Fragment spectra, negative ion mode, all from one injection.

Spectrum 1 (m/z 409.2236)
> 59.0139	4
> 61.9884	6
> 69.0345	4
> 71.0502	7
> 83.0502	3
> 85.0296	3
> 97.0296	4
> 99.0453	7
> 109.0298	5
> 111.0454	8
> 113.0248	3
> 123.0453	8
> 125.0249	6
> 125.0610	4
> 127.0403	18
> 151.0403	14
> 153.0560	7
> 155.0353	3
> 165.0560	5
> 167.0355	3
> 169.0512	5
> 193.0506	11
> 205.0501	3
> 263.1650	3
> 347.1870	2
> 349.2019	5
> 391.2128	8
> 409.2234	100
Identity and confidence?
Ion formula C22H33O7-; adduct and structure open. Energy setting: 27.5.
Assigned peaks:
  409.2234 precursor
  391.2128 C22H31O6- (loss of H2O)
  349.2019 C20H29O5- (loss of C2H4O2)
  347.1870 C20H27O5- (loss of C2H6O2)
  263.1650 C16H23O3-
  205.0501 C11H9O4-
  193.0506 C10H9O4-
  169.0512 C8H9O4-
  167.0355 C8H7O4-
  165.0560 C9H9O3-
  155.0353 C7H7O4-
  153.0560 C8H9O3-
  151.0403 C8H7O3-
  127.0403 C6H7O3-
  125.0610 C7H9O2-
  125.0249 C6H5O3-
  123.0453 C7H7O2-
  113.0248 C5H5O3-
  111.0454 C6H7O2-
  109.0298 C6H5O2-
  99.0453 C5H7O2-
  97.0296 C5H5O2-
  85.0296 C4H5O2-
  83.0502 C5H7O-
  71.0502 C4H7O-
  69.0345 C4H5O-
  59.0139 C2H3O2-

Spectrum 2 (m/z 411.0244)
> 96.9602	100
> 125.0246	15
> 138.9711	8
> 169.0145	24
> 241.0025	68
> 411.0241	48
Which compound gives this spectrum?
Ion formula C13H15O13S-; adduct and structure open. Energy setting: 27.5.
Assigned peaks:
  411.0241 precursor
  241.0025 C6H9O8S-
  169.0145 C7H5O5-
  138.9711 C2H3O5S-
  125.0246 C6H5O3-
  96.9602 HO4S-

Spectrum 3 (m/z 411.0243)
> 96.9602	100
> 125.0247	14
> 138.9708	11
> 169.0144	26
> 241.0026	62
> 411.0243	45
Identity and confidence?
Ion formula C13H15O13S-; adduct and structure open. Energy setting: 27.5.
Assigned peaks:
  411.0243 precursor
  241.0026 C6H9O8S-
  169.0144 C7H5O5-
  138.9708 C2H3O5S-
  125.0247 C6H5O3-
  96.9602 HO4S-

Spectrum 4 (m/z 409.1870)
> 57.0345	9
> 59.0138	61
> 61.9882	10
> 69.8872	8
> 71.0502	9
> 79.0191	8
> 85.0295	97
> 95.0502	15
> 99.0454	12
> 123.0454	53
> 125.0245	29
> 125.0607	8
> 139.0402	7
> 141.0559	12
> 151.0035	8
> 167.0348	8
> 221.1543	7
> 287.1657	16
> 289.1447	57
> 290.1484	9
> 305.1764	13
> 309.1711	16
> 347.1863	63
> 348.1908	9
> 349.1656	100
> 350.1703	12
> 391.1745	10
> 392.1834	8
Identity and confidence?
Ion formula C21H29O8-; adduct and structure open. Energy setting: 27.5.
Assigned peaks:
  349.1656 C19H25O6- (loss of C2H4O2)
  347.1863 C20H27O5- (loss of CH2O3)
  309.1711 C17H25O5-
  305.1764 C18H25O4-
  289.1447 C17H21O4-
  287.1657 C18H23O3-
  221.1543 C14H21O2-
  167.0348 C8H7O4-
  141.0559 C7H9O3-
  139.0402 C7H7O3-
  125.0607 C7H9O2-
  125.0245 C6H5O3-
  123.0454 C7H7O2-
  99.0454 C5H7O2-
  95.0502 C6H7O-
  85.0295 C4H5O2-
  79.0191 C5H3O-
  71.0502 C4H7O-
  59.0138 C2H3O2-
  57.0345 C3H5O-

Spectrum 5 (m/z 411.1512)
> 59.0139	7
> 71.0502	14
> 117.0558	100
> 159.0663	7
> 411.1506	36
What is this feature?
Likely formula C16H28O12 ([M-H]-, ion C16H27O12-). Energy setting: 27.5.
Assigned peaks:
  411.1506 precursor
  159.0663 C7H11O4-
  117.0558 C5H9O3-
  71.0502 C4H7O-
  59.0139 C2H3O2-

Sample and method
Organism listed for the study: Syzygium hancei
Acquired on: Q Exactive
Project: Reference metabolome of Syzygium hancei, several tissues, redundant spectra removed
